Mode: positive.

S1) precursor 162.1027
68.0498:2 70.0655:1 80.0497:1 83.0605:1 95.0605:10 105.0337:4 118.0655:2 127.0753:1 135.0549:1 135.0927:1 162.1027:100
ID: The ion is C9H12N3+. Elutes at 37 s.

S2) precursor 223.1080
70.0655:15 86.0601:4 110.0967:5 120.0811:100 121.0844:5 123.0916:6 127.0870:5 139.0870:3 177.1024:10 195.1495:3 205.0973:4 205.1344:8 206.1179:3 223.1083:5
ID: Peaks explained: 177.1024 C10H13N2O+, 120.0811 C8H10N+, 70.0655 C4H8N+. The ion is C11H15N2O3+. Elutes at 38 s.

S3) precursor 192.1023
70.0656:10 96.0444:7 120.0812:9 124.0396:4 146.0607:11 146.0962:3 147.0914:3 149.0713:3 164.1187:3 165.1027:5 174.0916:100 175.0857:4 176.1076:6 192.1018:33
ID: Fragments: 174.0916 C11H12NO+, 146.0607 C9H8NO+, 120.0812 C8H10N+, 96.0444 C5H6NO+, 70.0656 C4H8N+. The ion is C11H14NO2+. Elutes at 41 s.

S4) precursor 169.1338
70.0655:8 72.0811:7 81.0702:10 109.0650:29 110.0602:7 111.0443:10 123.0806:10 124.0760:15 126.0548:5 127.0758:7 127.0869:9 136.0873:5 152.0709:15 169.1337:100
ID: Main product ions: 124.0760 C7H10NO+, 109.0650 C7H9O+, 81.0702 C6H9+. The ion is C9H17N2O+. May be an in-source fragment. Elutes at 43 s.

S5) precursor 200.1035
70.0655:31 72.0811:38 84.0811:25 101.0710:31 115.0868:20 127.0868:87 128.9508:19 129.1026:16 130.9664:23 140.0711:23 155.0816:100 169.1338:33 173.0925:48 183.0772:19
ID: Fragments: 173.0925 C7H13N2O3+, 155.0816 C7H11N2O2+, 127.0868 C6H11N2O+. Likely formula C8H13N3O3 ([M+H]+, ion C8H14N3O3+). Elutes at 46 s.

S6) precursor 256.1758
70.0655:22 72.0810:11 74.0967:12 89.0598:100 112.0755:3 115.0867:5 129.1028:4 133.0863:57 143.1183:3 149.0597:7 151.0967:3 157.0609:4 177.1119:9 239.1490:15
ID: Fragment formulas: 133.0863 C6H13O3+, 89.0598 C4H9O2+. The ion is C10H26NO6+. Elutes at 62 s.

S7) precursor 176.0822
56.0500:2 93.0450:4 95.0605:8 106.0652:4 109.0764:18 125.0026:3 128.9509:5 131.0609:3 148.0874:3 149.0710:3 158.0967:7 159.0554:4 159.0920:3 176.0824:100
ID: Peaks explained: 159.0554 C9H7N2O+, 109.0764 C6H9N2+, 95.0605 C5H7N2+, 93.0450 C5H5N2+. The ion is C9H10N3O+. Elutes at 72 s.

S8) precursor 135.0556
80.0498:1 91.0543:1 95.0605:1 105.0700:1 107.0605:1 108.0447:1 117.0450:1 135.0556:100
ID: Peaks explained: 117.0450 C7H5N2+, 80.0498 C5H6N+. Likely formula C7H6N2O ([M+H]+, ion C7H7N2O+). Elutes at 73 s.
Structure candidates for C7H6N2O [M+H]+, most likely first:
- imidazo[1,5-a]pyridin-1-ol, Oc1ncn2ccccc12 28%
- 1H-benzimidazol-5-ol, Oc1ccc2[nH]cnc2c1 11%
- 6-Amino-benzoxazole, Nc1ccc2ncoc2c1 6%
- something else 55%

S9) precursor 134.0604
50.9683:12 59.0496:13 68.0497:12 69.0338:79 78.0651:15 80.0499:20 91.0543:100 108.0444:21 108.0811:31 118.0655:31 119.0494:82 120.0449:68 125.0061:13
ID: Main product ions: 120.0449 C7H6NO+, 108.0444 C6H6NO+, 91.0543 C7H7+, 69.0338 C4H5O+. The ion is C8H8NO+. Elutes at 122 s.

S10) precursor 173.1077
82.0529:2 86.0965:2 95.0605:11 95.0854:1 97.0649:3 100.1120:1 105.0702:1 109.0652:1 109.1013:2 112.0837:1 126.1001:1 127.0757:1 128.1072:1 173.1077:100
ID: Peaks explained: 105.0702 C8H9+, 95.0854 C7H11+, 95.0605 C5H7N2+. The ion is C11H13N2+. Elutes at 140 s.

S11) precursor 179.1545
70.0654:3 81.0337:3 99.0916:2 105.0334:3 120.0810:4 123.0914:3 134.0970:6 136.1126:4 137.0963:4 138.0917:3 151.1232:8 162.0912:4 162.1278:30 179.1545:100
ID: Peaks explained: 162.1278 C11H16N+, 151.1232 C9H15N2+, 134.0970 C9H12N+. Likely formula C11H18N2 ([M+H]+, ion C11H19N2+). Elutes at 156 s.

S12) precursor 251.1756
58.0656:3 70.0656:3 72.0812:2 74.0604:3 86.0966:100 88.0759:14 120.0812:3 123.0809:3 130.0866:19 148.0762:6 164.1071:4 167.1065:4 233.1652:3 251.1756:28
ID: Fragments: 148.0762 C9H10NO+, 130.0866 C6H12NO2+, 88.0759 C4H10NO+, 86.0966 C5H12N+. [M+H]+ of Lidocaine-N-Oxide (C14H22N2O2); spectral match. CC[N+]([O-])(CC)CC(=O)Nc1c(C)cccc1C Isomers are not excluded. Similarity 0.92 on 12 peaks. Elutes at 159 s.

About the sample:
Organism: Homo sapiens
MS platform: Q Exactive
Study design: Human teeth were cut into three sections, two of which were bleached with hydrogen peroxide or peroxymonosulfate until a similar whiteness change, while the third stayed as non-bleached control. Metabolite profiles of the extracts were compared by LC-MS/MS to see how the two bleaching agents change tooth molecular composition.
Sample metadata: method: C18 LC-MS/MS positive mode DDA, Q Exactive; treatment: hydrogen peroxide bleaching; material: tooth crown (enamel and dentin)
Project: phase 3 300 human teeth samples
Tags: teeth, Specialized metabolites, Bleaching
